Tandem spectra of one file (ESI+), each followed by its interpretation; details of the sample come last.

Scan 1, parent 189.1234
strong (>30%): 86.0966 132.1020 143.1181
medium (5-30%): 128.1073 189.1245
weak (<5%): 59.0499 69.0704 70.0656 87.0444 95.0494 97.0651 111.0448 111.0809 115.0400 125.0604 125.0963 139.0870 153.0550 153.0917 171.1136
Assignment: Fragment formulas: 143.1181 C7H15N2O+, 132.1020 C6H14NO2+, 86.0966 C5H12N+. Likely formula C8H16N2O3 ([M+H]+, ion C8H17N2O3+). Estimated probability 0.95. Retention 0.6 min.
Chance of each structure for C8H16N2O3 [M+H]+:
  Gly-Ile, CCC(C)C(NC(=O)CN)C(=O)O (0.15)
  Gly-Leu, CC(C)CC(NC(=O)CN)C(=O)O (0.12)
  not listed (0.73)

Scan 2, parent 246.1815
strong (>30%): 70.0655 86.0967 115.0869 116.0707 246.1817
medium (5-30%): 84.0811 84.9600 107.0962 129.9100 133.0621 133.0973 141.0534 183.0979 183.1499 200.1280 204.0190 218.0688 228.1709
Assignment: Fragments: 115.0869 C5H11N2O+, 86.0967 C5H12N+, 70.0655 C4H8N+. Likely formula C11H23N3O3 ([M+H]+, ion C11H24N3O3+). Estimated probability 0.97. Retention 0.3 min.
Chance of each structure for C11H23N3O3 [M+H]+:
  2-[[(2R)-2,5-diaminopentanoyl]amino]-4-methylpentanoic acid, CC(C)CC(NC(=O)C(N)CCCN)C(=O)O (in silico) (0.06)
  CC(C)CC(N)C(=O)NC(CCCN)C(=O)O (in silico) (0.05)
  2-[[(2S)-2,5-diaminopentanoyl]amino]-3-methylpentanoic acid, CCC(C)C(NC(=O)C(N)CCCN)C(=O)O (in silico) (0.03)
  not listed (0.86)

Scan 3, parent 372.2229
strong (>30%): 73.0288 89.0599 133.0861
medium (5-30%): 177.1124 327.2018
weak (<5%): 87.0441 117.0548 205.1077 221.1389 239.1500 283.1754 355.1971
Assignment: Fragments: 355.1971 C15H31O9+, 327.2018 C14H31O8+, 177.1124 C8H17O4+, 133.0861 C6H13O3+, 89.0599 C4H9O2+, 73.0288 C3H5O2+. Likely formula C15H30O9 ([M+NH4]+, ion C15H34NO9+). Likely class: Carboxylic acids and derivatives. Estimated probability 0.99. Retention 2.4 min.
Chance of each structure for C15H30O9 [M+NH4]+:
  O=COCCOCCOCCOCCOCCOCCOCCO (in silico) (0.22)
  O=C(O)CCOCCOCCOCCOCCOCCOCCO (0.05)
  not listed (0.73)

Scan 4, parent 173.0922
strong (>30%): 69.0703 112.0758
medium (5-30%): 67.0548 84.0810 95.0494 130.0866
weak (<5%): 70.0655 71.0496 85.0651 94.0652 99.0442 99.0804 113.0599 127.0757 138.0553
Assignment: Fragments: 130.0866 C6H12NO2+, 112.0758 C6H10NO+, 95.0494 C6H7O+, 84.0810 C5H10N+, 69.0703 C5H9+, 67.0548 C5H7+. Likely formula C7H12N2O3 ([M+H]+, ion C7H13N2O3+). Estimated probability 0.73. Retention 0.4 min.

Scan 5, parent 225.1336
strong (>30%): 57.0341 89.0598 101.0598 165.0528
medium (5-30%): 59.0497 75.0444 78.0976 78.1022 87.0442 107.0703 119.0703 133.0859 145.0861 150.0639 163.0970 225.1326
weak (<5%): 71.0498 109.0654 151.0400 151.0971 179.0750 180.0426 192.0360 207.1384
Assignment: Peaks explained: 101.0598 C5H9O2+, 89.0598 C4H9O2+. Likely formula C9H20O6 ([M+H]+, ion C9H21O6+). Estimated probability 0.94. Retention 0.4 min.
Chance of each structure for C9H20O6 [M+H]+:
  3-[2-[2-(2-hydroxyethoxy)ethoxy]ethoxy]propane-1,2-diol, OCCOCCOCCOCC(O)CO (0.22)
  OCCOCCOCC(O)COCCO (0.09)
  2-[2,3-bis(2-hydroxyethoxy)propoxy]ethanol, OCCOCC(COCCO)OCCO (0.04)
  not listed (0.65)

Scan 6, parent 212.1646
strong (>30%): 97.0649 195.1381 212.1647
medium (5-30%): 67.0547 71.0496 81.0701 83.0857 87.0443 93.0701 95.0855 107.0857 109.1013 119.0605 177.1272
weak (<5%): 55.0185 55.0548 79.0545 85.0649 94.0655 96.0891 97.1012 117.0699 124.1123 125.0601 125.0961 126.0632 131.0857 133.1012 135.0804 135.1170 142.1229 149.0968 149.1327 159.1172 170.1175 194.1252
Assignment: Peaks explained: 195.1381 C12H19O2+, 97.0649 C6H9O+. Composition C12H22NO2+; not identified further. Estimated probability 0.99. Retention 2.7 min.

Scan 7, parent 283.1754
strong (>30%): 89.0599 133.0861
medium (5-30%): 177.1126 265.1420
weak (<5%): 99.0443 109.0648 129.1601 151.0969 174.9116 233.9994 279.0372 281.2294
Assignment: Composition C12H27O7+; not identified further. Estimated probability 1.00. Retention 1.4 min.

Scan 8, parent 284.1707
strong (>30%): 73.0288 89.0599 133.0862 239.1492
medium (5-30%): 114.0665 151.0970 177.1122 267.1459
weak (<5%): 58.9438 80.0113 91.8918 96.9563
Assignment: Assigned ions: 239.1492 C10H23O6+, 133.0862 C6H13O3+, 89.0599 C4H9O2+. Likely formula C11H22O7 ([M+NH4]+, ion C11H26NO7+). Likely class: Carboxylic acids and derivatives. Estimated probability 0.93. Retention 2.0 min.
Chance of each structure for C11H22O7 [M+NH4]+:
  O=COCCOCCOCCOCCOCCO (in silico) (0.21)
  not listed (0.79)

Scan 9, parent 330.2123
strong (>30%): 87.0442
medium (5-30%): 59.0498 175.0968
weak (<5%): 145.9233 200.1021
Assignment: Not annotated. Retention 2.0 min.

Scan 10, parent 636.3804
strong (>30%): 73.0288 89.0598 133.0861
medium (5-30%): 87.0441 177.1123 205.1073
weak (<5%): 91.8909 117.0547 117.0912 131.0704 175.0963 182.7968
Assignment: Fragment formulas: 133.0861 C6H13O3+, 89.0598 C4H9O2+, 87.0441 C4H7O2+, 73.0288 C3H5O2+. Likely formula C27H54O15 ([M+NH4]+, ion C27H58NO15+). Estimated probability 0.98. Retention 3.0 min.
Chance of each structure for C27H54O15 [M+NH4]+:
  O=C(O)CCOCCOCCOCCOCCOCCOCCOCCOCCOCCOCCOCCOCCO (0.16)
  O=COCCOCCOCCOCCOCCOCCOCCOCCOCCOCCOCCOCCOCCO (in silico) (0.11)
  COC(=O)COCCOCCOCCOCCOCCOCCOCCOCCOCCOCCOCCOCCO (0.07)
  not listed (0.66)

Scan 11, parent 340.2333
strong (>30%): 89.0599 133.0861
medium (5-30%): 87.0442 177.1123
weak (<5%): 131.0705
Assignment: Main product ions: 133.0861 C6H13O3+, 89.0599 C4H9O2+, 87.0442 C4H7O2+. Likely formula C15H30O7 ([M+NH4]+, ion C15H34NO7+). Estimated probability 0.94. Retention 3.1 min.
Chance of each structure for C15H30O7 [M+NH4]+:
  C=C(C)OCCOCCOCCOCCOCCOCCO (0.17)
  CC=COCCOCCOCCOCCOCCOCCO (0.09)
  CC1(C)OCCOCCOCCOCCOCCOCCO1 (in silico) (0.05)
  not listed (0.69)

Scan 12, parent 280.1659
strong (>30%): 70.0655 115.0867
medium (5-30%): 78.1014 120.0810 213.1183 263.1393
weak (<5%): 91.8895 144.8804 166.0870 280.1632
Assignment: Main product ions: 263.1393 C14H19N2O3+, 166.0870 C9H12NO2+, 120.0810 C8H10N+, 115.0867 C5H11N2O+, 70.0655 C4H8N+. Likely formula C14H21N3O3 ([M+H]+, ion C14H22N3O3+). Estimated probability 1.00. Retention 0.4 min.
Chance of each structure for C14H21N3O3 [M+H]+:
  2-[[(2R)-2,5-diaminopentanoyl]amino]-3-phenylpropanoic acid, NCCCC(N)C(=O)NC(Cc1ccccc1)C(=O)O (in silico) (0.16)
  not listed (0.84)

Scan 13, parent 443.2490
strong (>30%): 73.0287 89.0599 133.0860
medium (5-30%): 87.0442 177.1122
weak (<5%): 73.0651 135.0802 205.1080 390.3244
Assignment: Peaks explained: 177.1122 C8H17O4+, 133.0860 C6H13O3+, 89.0599 C4H9O2+, 73.0287 C3H5O2+. Likely formula C19H38O11 ([M+H]+, ion C19H39O11+). Estimated probability 0.76. Retention 2.7 min.
Chance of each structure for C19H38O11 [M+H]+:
  O=COCCOCCOCCOCCOCCOCCOCCOCCOCCO (in silico) (0.17)
  O=C(O)CCOCCOCCOCCOCCOCCOCCOCCOCCO (0.05)
  not listed (0.78)

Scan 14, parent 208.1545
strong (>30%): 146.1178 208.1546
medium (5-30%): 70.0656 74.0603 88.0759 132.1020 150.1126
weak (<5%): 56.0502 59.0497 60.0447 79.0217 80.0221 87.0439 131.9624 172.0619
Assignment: Assigned ions: 146.1178 C7H16NO2+, 70.0656 C4H8N+. Composition C9H22NO4+; not identified further. Estimated probability 1.00. Retention 0.3 min.

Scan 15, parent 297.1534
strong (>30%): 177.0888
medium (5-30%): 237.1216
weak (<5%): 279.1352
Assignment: Not annotated. Retention 0.9 min.

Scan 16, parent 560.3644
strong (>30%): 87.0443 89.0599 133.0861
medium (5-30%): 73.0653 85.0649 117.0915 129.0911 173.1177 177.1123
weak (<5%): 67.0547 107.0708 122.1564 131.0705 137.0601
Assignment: Assigned ions: 133.0861 C6H13O3+, 129.0911 C7H13O2+, 89.0599 C4H9O2+, 87.0443 C4H7O2+. Likely formula C25H50O12 ([M+NH4]+, ion C25H54NO12+). Estimated probability 0.95. Retention 3.2 min.
Chance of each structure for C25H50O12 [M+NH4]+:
  C=CCOCCOCCOCCOCCOCCOCCOCCOCCOCCOCCOCCO (0.44)
  CC(C)(C)OC(=O)CCOCCOCCOCCOCCOCCOCCOCCOCCOCCO (0.05)
  C=C(C)OCCOCCOCCOCCOCCOCCOCCOCCOCCOCCOCCO (in silico) (0.03)
  not listed (0.48)

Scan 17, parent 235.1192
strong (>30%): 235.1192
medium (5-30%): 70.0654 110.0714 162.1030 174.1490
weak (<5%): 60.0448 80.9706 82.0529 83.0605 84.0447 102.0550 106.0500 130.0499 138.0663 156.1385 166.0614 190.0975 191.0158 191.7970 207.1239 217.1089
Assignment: Losses: H2O (water) to 217.1089, CO (carbon monoxide) to 207.1239. Characteristic ions: 110.0714 histidine immonium, 70.0654 pyrrolinium (proline/pyrrolidine immonium). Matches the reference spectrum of Cyclo(his-pro). Formula C11H14N4O2, ion [M+H]+, structure O=C1NC(Cc2cnc[nH]2)C(=O)N2CCCC12. Retention 0.3 min.

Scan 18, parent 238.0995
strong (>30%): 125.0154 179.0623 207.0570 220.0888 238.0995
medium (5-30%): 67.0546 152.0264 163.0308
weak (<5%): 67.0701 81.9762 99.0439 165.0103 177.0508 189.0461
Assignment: Fragment formulas: 220.0888 C13H15ClN+, 207.0570 C12H12ClO+, 179.0623 C11H12Cl+, 163.0308 C10H8Cl+, 152.0264 C8H7ClN+, 125.0154 C7H6Cl+. Putatively Ketamine (C13H16ClNO, [M+H]+): CNC1(c2ccccc2Cl)CCCCC1=O. Retention 2.4 min.

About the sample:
Organism: Homo sapiens
Mass spectrometer: Q Exactive
Material: skin swab
Project: Pharm vs Control Skin study
